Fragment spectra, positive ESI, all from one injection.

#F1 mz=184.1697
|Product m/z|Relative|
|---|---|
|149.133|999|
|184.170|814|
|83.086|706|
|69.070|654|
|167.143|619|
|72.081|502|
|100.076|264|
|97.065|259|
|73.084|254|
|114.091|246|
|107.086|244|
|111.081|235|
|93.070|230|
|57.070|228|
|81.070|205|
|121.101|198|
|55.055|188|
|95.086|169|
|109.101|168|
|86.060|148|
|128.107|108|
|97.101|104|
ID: Ion formula C11H22NO+; adduct and structure open. (p = 0.99). tR 7.1 min.
Fragment ions: 184.170: C11H22NO+ (precursor); 167.143: C11H19O+ (NH3 lost); 149.133: C11H17+ (H2O + NH3 lost); 128.107: C7H14NO+ (C4H8 lost); 121.101: C9H13+ (C2H9NO lost); 114.091: C6H12NO+ (C5H10 lost); 111.081: C7H11O+ (C4H11N lost); 109.101: C8H13+ (C3H9NO lost); 107.086: C8H11+ (C3H11NO lost); 100.076: C5H10NO+ (C6H12 lost); 97.101: C7H13+ (C4H9NO lost); 97.065: C6H9O+ (C5H13N lost); 95.086: C7H11+ (C4H11NO lost); 93.070: C7H9+ (C4H13NO lost); 86.060: C4H8NO+ (C7H14 lost); 83.086: C6H11+ (C5H11NO lost); 81.070: C6H9+ (C5H13NO lost); 72.081: C4H10N+ (C7H12O lost); 69.070: C5H9+ (C6H13NO lost); 57.070: C4H9+ (C7H13NO lost); 55.055: C4H7+ (C7H15NO lost)

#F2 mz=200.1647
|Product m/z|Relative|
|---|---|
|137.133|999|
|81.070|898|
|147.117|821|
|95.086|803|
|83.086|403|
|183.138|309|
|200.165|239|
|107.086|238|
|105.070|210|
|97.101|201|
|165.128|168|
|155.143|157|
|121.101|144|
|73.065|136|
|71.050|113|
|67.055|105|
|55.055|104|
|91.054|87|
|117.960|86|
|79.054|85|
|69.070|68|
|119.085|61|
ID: Ion formula C11H22NO2+; adduct and structure open. (p = 0.99). tR 7.2 min.
Fragment ions: 200.165: C11H22NO2+ (precursor); 183.138: C11H19O2+ (NH3 lost); 165.128: C11H17O+ (H2O + NH3 lost); 155.143: C10H19O+ (CH3NO lost); 147.117: C11H15+ (2 H2O + NH3 lost); 137.133: C10H17+ (CH5NO2 lost); 121.101: C9H13+ (C2H9NO2 lost); 119.085: C9H11+ (C2H11NO2 lost); 107.086: C8H11+ (C3H11NO2 lost); 105.070: C8H9+ (C3H13NO2 lost); 97.101: C7H13+ (C4H9NO2 lost); 95.086: C7H11+ (C4H11NO2 lost); 91.054: C7H7+ (C4H15NO2 lost); 83.086: C6H11+ (C5H11NO2 lost); 81.070: C6H9+ (C5H13NO2 lost); 79.054: C6H7+ (C5H15NO2 lost); 73.065: C4H9O+ (C7H13NO lost); 71.050: C4H7O+ (C7H15NO lost); 69.070: C5H9+ (C6H13NO2 lost); 67.055: C5H7+ (C6H15NO2 lost); 55.055: C4H7+ (C7H15NO2 lost)

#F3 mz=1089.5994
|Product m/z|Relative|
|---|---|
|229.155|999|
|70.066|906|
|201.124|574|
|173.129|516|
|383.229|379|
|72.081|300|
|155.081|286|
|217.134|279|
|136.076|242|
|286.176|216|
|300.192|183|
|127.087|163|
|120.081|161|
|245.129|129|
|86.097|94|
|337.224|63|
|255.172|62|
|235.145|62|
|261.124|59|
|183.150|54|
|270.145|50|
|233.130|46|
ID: Ion formula C55H81N10O13+; adduct and structure open. (p = 0.96). tR 7.2 min.
Fragment ions: 337.224: C17H29N4O3+; 300.192: C14H26N3O4+; 286.176: C13H24N3O4+; 270.145: C12H20N3O4+; 261.124: C14H17N2O3+; 245.129: C14H17N2O2+; 235.145: C13H19N2O2+; 233.130: C13H17N2O2+; 229.155: C11H21N2O3+; 217.134: C13H17N2O+; 201.124: C9H17N2O3+; 183.150: C10H19N2O+; 173.129: C8H17N2O2+; 155.081: C7H11N2O2+; 136.076: C8H10NO+; 127.087: C6H11N2O+; 120.081: C8H10N+; 86.097: C5H12N+; 72.081: C4H10N+; 70.066: C4H8N+

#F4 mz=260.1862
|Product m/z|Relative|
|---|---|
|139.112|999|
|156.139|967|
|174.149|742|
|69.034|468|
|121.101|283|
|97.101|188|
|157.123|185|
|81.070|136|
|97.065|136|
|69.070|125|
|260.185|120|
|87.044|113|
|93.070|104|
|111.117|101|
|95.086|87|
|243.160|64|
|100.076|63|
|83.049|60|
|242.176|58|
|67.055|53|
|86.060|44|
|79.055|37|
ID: Ion formula C13H26NO4+; adduct and structure open. (p = 0.99). tR 7.2 min.
Fragment ions: 260.185: C13H26NO4+ (precursor); 243.160: C13H23O4+ (NH3 lost); 242.176: C13H24NO3+ (H2O lost); 174.149: C9H20NO2+ (C4H6O2 lost); 157.123: C9H17O2+ (C4H9NO2 lost); 156.139: C9H18NO+ (C4H8O3 lost); 139.112: C9H15O+ (C4H11NO3 lost); 121.101: C9H13+ (C4H13NO4 lost); 111.117: C8H15+ (C5H11NO4 lost); 100.076: C5H10NO+ (C8H16O3 lost); 97.101: C7H13+ (C6H13NO4 lost); 97.065: C6H9O+ (C7H17NO3 lost); 95.086: C7H11+ (C6H15NO4 lost); 93.070: C7H9+ (C6H17NO4 lost); 87.044: C4H7O2+ (C9H19NO2 lost); 86.060: C4H8NO+ (C9H18O3 lost); 83.049: C5H7O+ (C8H19NO3 lost); 81.070: C6H9+ (C7H17NO4 lost); 69.070: C5H9+ (C8H17NO4 lost); 69.034: C4H5O+ (C9H21NO3 lost); 67.055: C5H7+ (C8H19NO4 lost)

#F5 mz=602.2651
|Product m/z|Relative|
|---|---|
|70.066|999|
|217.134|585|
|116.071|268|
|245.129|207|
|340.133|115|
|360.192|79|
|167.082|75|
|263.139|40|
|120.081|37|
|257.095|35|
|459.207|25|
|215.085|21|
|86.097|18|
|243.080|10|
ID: Ion C29H40N5O7S+, likely [M+H]+ of C29H39N5O7S; structure open. (p = 0.99). tR 7.3 min.
Chance of each structure for C29H39N5O7S [M+H]+: CSCCC(NC(=O)C1CCC(=O)N1)C(=O)N1CCCC1C(=O)NC(Cc1ccccc1)C(=O)N1CCCC1C(=O)O (in silico) (0.21); other (0.79)
Fragment ions: 340.133: C15H22N3O4S+; 245.129: C14H17N2O2+; 217.134: C13H17N2O+; 167.082: C8H11N2O2+; 116.071: C5H10NO2+; 70.066: C4H8N+

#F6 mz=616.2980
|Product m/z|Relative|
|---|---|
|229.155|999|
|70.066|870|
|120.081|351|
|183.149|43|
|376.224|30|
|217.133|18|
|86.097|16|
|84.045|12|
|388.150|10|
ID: Ion C30H42N5O9+, likely [M+H]+ of C30H41N5O9; structure open. (p = 0.97). tR 7.3 min.
Chance of each structure for C30H41N5O9 [M+H]+: CCC(C)C(NC(=O)C1CCCN1C(=O)C(Cc1ccccc1)NC(=O)C(CCC(=O)O)NC(=O)C1CCC(=O)N1)C(=O)O (in silico) (0.12); CC(C)CC(NC(=O)C1CCCN1C(=O)C(Cc1ccccc1)NC(=O)C(CCC(=O)O)NC(=O)C1CCC(=O)N1)C(=O)O (in silico) (0.09); other (0.79)
Fragment ions: 229.155: C11H21N2O3+; 183.149: C10H19N2O+; 120.081: C8H10N+; 70.066: C4H8N+

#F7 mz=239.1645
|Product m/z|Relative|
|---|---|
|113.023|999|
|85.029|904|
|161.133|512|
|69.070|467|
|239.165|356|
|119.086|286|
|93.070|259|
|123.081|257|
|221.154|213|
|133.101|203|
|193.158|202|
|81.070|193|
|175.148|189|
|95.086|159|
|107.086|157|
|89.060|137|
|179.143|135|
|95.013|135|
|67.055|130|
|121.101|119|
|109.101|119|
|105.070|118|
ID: Ion formula C14H23O3+; adduct and structure open. (p = 1.00). tR 7.3 min.
Fragment ions: 239.165: C14H23O3+ (precursor); 221.154: C14H21O2+ (H2O lost); 193.158: C13H21O+ (CH2O2 lost); 179.143: C12H19O+ (C2H4O2 lost); 175.148: C13H19+ (CH2O2 + H2O lost); 161.133: C12H17+ (C2H6O3 lost); 133.101: C10H13+ (C4H10O3 lost); 123.081: C8H11O+ (C6H12O2 lost); 121.101: C9H13+ (C5H10O3 lost); 119.086: C9H11+ (C5H12O3 lost); 113.023: C5H5O3+ (C9H18 lost); 109.101: C8H13+ (C6H10O3 lost); 107.086: C8H11+ (C6H12O3 lost); 105.070: C8H9+ (C6H14O3 lost); 95.086: C7H11+ (C7H12O3 lost); 95.013: C5H3O2+ (C9H20O lost); 93.070: C7H9+ (C7H14O3 lost); 85.029: C4H5O2+ (C10H18O lost); 81.070: C6H9+ (C8H14O3 lost); 69.070: C5H9+ (C9H14O3 lost); 67.055: C5H7+ (C9H16O3 lost)

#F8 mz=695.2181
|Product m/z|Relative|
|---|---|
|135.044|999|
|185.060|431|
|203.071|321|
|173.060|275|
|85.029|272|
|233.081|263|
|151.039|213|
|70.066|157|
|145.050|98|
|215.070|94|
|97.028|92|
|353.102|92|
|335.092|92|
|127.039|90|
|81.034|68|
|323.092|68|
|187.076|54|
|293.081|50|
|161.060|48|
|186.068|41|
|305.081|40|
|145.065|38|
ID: Level 4: C32H38O17 | [M+H]+. tR 7.4 min.
Fragment ions: 353.102: C20H17O6+; 335.092: C20H15O5+; 323.092: C19H15O5+; 305.081: C19H13O4+; 293.081: C18H13O4+; 233.081: C13H13O4+; 215.070: C13H11O3+; 203.071: C12H11O3+; 187.076: C12H11O2+; 185.060: C12H9O2+; 173.060: C11H9O2+; 161.060: C10H9O2+; 151.039: C8H7O3+; 145.050: C6H9O4+; 135.044: C8H7O2+; 127.039: C6H7O3+; 97.028: C5H5O2+; 85.029: C4H5O2+; 81.034: C5H5O+

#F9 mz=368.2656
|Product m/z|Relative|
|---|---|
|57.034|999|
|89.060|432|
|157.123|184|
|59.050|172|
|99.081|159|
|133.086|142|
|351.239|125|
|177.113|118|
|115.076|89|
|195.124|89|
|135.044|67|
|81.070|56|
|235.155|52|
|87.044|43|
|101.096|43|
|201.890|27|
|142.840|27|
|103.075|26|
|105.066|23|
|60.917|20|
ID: Ion C17H38NO7+, likely [M+NH4]+ of C17H34O7; structure open. (p = 0.96). tR 7.5 min.
Chance of each structure for C17H34O7 [M+NH4]+: C=CCOCC(C)OCC(C)OCCOCCOCCOCCO (in silico) (0.18); other (0.82)
Fragment ions: 351.239: C17H35O7+ (NH3 lost); 235.155: C11H23O5+ (C6H15NO2 lost); 195.124: C8H19O5+ (C9H19NO2 lost); 177.113: C8H17O4+ (C9H21NO3 lost); 157.123: C9H17O2+; 135.044: C8H7O2+; 133.086: C6H13O3+; 115.076: C6H11O2+; 101.096: C6H13O+; 99.081: C6H11O+; 89.060: C4H9O2+; 87.044: C4H7O2+; 81.070: C6H9+; 59.050: C3H7O+; 57.034: C3H5O+

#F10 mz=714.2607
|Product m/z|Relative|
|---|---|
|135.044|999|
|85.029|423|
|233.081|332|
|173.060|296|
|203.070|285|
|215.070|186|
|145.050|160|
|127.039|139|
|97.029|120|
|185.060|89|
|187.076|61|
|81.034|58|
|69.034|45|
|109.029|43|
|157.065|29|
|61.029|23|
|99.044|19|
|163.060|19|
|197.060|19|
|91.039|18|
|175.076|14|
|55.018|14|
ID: Ion C32H44NO17+, likely [M+NH4]+ of C32H40O17; structure open. (p = 0.99). tR 7.5 min.
Chance of each structure for C32H40O17 [M+NH4]+: Sesamolinol 4'-O-b-glucosyl (1->6)-O-b-glucoside, COc1cc(OC2OCC3C(c4ccc5c(c4)OCO5)OCC23)ccc1OC1OC(COC2OC(CO)C(O)C(O)C2O)C(O)C(O)C1O (0.18); other (0.82)
Fragment ions: 233.081: C13H13O4+; 215.070: C13H11O3+; 203.070: C12H11O3+; 187.076: C12H11O2+; 185.060: C12H9O2+; 173.060: C11H9O2+; 145.050: C6H9O4+; 135.044: C8H7O2+; 127.039: C6H7O3+; 109.029: C6H5O2+; 97.029: C5H5O2+; 85.029: C4H5O2+; 81.034: C5H5O+; 69.034: C4H5O+

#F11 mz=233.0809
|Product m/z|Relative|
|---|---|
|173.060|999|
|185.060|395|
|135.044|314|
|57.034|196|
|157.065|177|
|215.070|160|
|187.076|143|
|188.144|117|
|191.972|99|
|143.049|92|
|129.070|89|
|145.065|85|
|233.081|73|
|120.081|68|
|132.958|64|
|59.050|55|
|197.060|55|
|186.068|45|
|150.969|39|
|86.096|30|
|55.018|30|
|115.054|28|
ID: Ion formula C13H13O4+; adduct and structure open. (p = 1.00) May be an in-source fragment of F8. tR 7.5 min.
Fragment ions: 233.081: C13H13O4+ (precursor); 215.070: C13H11O3+ (H2O lost); 197.060: C13H9O2+ (2 H2O lost); 187.076: C12H11O2+ (CH2O2 lost); 185.060: C12H9O2+ (CH4O2 lost); 173.060: C11H9O2+ (C2H4O2 lost); 157.065: C11H9O+ (C2H4O3 lost); 145.065: C10H9O+ (C3H4O3 lost); 143.049: C10H7O+ (C3H6O3 lost); 135.044: C8H7O2+ (C5H6O2 lost); 129.070: C10H9+ (C3H4O4 lost); 59.050: C3H7O+ (C10H6O3 lost); 57.034: C3H5O+ (C10H8O3 lost)

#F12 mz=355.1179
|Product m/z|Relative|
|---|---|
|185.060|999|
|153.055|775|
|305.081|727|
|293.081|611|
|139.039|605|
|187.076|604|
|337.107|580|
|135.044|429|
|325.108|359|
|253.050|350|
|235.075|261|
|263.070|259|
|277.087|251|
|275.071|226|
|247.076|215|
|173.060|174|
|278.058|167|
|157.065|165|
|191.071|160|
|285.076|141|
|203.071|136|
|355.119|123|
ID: Ion formula C20H19O6+; adduct and structure open. (p = 0.99). tR 7.5 min.
Fragment ions: 355.119: C20H19O6+ (precursor); 337.107: C20H17O5+ (H2O lost); 325.108: C19H17O5+ (CH2O lost); 305.081: C19H13O4+ (CH6O2 lost); 293.081: C18H13O4+ (C2H6O2 lost); 285.076: C16H13O5+ (C4H6O lost); 278.058: C17H10O4+•; 277.087: C18H13O3+ (C2H6O3 lost); 275.071: C18H11O3+ (C2H8O3 lost); 263.070: C17H11O3+ (C3H8O3 lost); 253.050: C15H9O4+ (C5H10O2 lost); 247.076: C17H11O2+ (C3H8O4 lost); 203.071: C12H11O3+ (C8H8O3 lost); 191.071: C11H11O3+ (C9H8O3 lost); 187.076: C12H11O2+ (C8H8O4 lost); 185.060: C12H9O2+ (C8H10O4 lost); 173.060: C11H9O2+ (C9H10O4 lost); 157.065: C11H9O+ (C9H10O5 lost); 153.055: C8H9O3+; 139.039: C7H7O3+; 135.044: C8H7O2+

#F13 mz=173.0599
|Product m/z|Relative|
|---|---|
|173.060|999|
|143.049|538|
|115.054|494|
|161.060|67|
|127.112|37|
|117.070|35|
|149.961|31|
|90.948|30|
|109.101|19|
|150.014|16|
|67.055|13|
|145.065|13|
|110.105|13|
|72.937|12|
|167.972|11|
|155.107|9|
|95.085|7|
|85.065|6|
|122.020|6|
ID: Ion formula C11H9O2+; adduct and structure open. (p = 1.00). tR 7.5 min.
Fragment ions: 173.060: C11H9O2+ (precursor); 143.049: C10H7O+ (CH2O lost); 117.070: C9H9+ (C2O2 lost); 115.054: C9H7+ (C2H2O2 lost)

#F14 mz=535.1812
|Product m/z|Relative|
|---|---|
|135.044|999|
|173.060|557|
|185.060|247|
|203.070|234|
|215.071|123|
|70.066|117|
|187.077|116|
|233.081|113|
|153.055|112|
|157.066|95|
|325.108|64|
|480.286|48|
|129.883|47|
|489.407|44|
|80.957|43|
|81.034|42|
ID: Not annotated. tR 7.5 min.

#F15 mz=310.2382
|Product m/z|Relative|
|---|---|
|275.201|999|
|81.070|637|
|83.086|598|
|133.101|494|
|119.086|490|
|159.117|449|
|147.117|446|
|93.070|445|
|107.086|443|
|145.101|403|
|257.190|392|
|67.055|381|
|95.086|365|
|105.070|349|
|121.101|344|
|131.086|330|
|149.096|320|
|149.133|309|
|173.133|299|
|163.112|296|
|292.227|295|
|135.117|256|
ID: Ion formula C18H32NO3+; adduct and structure open. (p = 0.99). tR 7.5 min.
Fragment ions: 292.227: C18H30NO2+ (H2O lost); 275.201: C18H27O2+ (H2O + NH3 lost); 257.190: C18H25O+ (2 H2O + NH3 lost); 163.112: C11H15O+ (C7H17NO2 lost); 159.117: C12H15+ (C6H17NO3 lost); 149.133: C11H17+ (C7H15NO3 lost); 149.096: C10H13O+ (C8H19NO2 lost); 147.117: C11H15+ (C7H17NO3 lost); 145.101: C11H13+ (C7H19NO3 lost); 135.117: C10H15+ (C8H17NO3 lost); 133.101: C10H13+ (C8H19NO3 lost); 131.086: C10H11+ (C8H21NO3 lost); 121.101: C9H13+ (C9H19NO3 lost); 119.086: C9H11+ (C9H21NO3 lost); 107.086: C8H11+; 105.070: C8H9+; 95.086: C7H11+; 93.070: C7H9+; 83.086: C6H11+; 81.070: C6H9+; 67.055: C5H7+

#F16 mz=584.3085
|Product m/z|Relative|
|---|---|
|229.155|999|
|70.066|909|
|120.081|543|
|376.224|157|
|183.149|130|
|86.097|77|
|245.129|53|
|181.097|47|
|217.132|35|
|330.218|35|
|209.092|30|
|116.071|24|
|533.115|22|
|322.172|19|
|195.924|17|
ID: Ion C30H42N5O7+, likely [M+H]+ of C30H41N5O7; structure open. Likely class: Polypeptides. (p = 0.98). tR 7.5 min.
Chance of each structure for C30H41N5O7 [M+H]+: CCC(C)C(NC(=O)C1CCCN1C(=O)C(Cc1ccccc1)NC(=O)C1CCCN1C(=O)C1CCC(=O)N1)C(=O)O (in silico) (0.11); CC(C)CC(NC(=O)C1CCCN1C(=O)C(Cc1ccccc1)NC(=O)C1CCCN1C(=O)C1CCC(=O)N1)C(=O)O (in silico) (0.03); other (0.86)
Fragment ions: 376.224: C20H30N3O4+; 245.129: C14H17N2O2+; 229.155: C11H21N2O3+; 183.149: C10H19N2O+; 181.097: C9H13N2O2+; 120.081: C8H10N+; 86.097: C5H12N+; 70.066: C4H8N+

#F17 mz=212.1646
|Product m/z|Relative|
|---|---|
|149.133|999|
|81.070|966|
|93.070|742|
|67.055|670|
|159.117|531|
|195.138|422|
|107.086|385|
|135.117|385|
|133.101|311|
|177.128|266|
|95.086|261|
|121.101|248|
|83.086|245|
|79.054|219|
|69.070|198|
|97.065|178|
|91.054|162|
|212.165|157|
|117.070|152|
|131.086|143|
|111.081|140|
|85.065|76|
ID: Ion formula C12H22NO2+; adduct and structure open. (p = 1.00). tR 7.5 min.
Fragment ions: 212.165: C12H22NO2+ (precursor); 195.138: C12H19O2+ (NH3 lost); 177.128: C12H17O+ (H2O + NH3 lost); 159.117: C12H15+ (2 H2O + NH3 lost); 149.133: C11H17+ (CH5NO2 lost); 135.117: C10H15+ (C2H7NO2 lost); 133.101: C10H13+ (C2H9NO2 lost); 131.086: C10H11+ (C2H11NO2 lost); 121.101: C9H13+ (C3H9NO2 lost); 117.070: C9H9+ (C3H13NO2 lost); 111.081: C7H11O+ (C5H11NO lost); 107.086: C8H11+ (C4H11NO2 lost); 97.065: C6H9O+ (C6H13NO lost); 95.086: C7H11+ (C5H11NO2 lost); 93.070: C7H9+ (C5H13NO2 lost); 91.054: C7H7+ (C5H15NO2 lost); 85.065: C5H9O+ (C7H13NO lost); 83.086: C6H11+ (C6H11NO2 lost); 81.070: C6H9+ (C6H13NO2 lost); 79.054: C6H7+ (C6H15NO2 lost); 69.070: C5H9+ (C7H13NO2 lost); 67.055: C5H7+ (C7H15NO2 lost)

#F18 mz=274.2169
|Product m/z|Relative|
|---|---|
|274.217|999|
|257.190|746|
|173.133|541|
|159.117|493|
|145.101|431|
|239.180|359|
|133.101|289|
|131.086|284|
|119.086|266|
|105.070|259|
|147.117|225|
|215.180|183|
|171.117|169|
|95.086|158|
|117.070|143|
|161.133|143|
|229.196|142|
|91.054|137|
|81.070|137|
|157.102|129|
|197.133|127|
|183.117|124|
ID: Ion formula C18H28NO+; adduct and structure open. (p = 0.99). tR 7.6 min.
Fragment ions: 274.217: C18H28NO+ (precursor); 257.190: C18H25O+ (NH3 lost); 239.180: C18H23+ (H2O + NH3 lost); 229.196: C17H25+ (CH3NO lost); 215.180: C16H23+ (C2H5NO lost); 197.133: C15H17+ (C3H11NO lost); 173.133: C13H17+ (C5H11NO lost); 171.117: C13H15+ (C5H13NO lost); 161.133: C12H17+ (C6H11NO lost); 159.117: C12H15+ (C6H13NO lost); 157.102: C12H13+ (C6H15NO lost); 147.117: C11H15+ (C7H13NO lost); 145.101: C11H13+ (C7H15NO lost); 133.101: C10H13+ (C8H15NO lost); 131.086: C10H11+ (C8H17NO lost); 119.086: C9H11+ (C9H17NO lost); 117.070: C9H9+ (C9H19NO lost); 105.070: C8H9+ (C10H19NO lost); 95.086: C7H11+ (C11H17NO lost); 91.054: C7H7+ (C11H21NO lost); 81.070: C6H9+ (C12H19NO lost)

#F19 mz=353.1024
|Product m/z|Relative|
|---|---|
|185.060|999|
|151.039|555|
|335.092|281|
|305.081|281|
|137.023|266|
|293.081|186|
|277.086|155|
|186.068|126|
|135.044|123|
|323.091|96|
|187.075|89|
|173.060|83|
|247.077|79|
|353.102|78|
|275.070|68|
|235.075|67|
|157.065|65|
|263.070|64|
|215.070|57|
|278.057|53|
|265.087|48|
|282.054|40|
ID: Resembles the [M+H-H2O]+ spectrum of Sesamin (c1cc2c(cc1C1OCC3C(c4ccc5c(c4)OCO5)OCC13)OCO2, m/z 337.1071); the precursor differs by +O. Ion formula C20H17O6+. Treat the relationship as a lead only. tR 7.6 min.
Fragment ions: 353.102: C20H17O6+ (precursor); 335.092: C20H15O5+ (H2O lost); 323.091: C19H15O5+ (CH2O lost); 305.081: C19H13O4+ (CH4O2 lost); 293.081: C18H13O4+ (C2H4O2 lost); 277.086: C18H13O3+ (C2H4O3 lost); 275.070: C18H11O3+ (C2H6O3 lost); 265.087: C17H13O3+ (C3H4O3 lost); 263.070: C17H11O3+ (C3H6O3 lost); 235.075: C16H11O2+ (C4H6O4 lost); 215.070: C13H11O3+ (C7H6O3 lost); 187.075: C12H11O2+ (C8H6O4 lost); 185.060: C12H9O2+ (C8H8O4 lost); 173.060: C11H9O2+ (C9H8O4 lost); 157.065: C11H9O+ (C9H8O5 lost); 151.039: C8H7O3+; 135.044: C8H7O2+

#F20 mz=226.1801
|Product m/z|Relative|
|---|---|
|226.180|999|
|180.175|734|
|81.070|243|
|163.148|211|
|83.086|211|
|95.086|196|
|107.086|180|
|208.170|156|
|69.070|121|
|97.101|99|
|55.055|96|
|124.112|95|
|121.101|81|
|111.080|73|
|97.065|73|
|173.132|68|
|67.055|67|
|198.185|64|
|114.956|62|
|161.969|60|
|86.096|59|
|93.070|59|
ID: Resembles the [M+H-H2O]+ spectrum of FA 13:1;O2 (m/z 227.1642); the precursor differs by +HN -O. Ion formula C13H24NO2+. Treat the relationship as a lead only. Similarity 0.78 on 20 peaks. tR 7.7 min.
Fragment ions: 226.180: C13H24NO2+ (precursor); 180.175: C12H22N+ (CH2O2 lost); 163.148: C12H19+ (CH5NO2 lost); 124.112: C8H14N+ (C5H10O2 lost); 121.101: C9H13+ (C4H11NO2 lost); 111.080: C7H11O+ (C6H13NO lost); 107.086: C8H11+ (C5H13NO2 lost); 97.101: C7H13+ (C6H11NO2 lost); 97.065: C6H9O+ (C7H15NO lost); 95.086: C7H11+ (C6H13NO2 lost); 93.070: C7H9+ (C6H15NO2 lost); 83.086: C6H11+ (C7H13NO2 lost); 81.070: C6H9+ (C7H15NO2 lost); 69.070: C5H9+ (C8H15NO2 lost); 67.055: C5H7+ (C8H17NO2 lost); 55.055: C4H7+ (C9H17NO2 lost)

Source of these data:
Organism or sample type: Bacteroides thetaiotaomicron
Acquired on: Q Exactive
Strain: VPI-5482
Medium: PSB
Extract: C18 SPE, methanol-water (1:1)
Treatment: Buns extract
Method: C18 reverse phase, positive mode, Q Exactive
Time: 0 h
Title: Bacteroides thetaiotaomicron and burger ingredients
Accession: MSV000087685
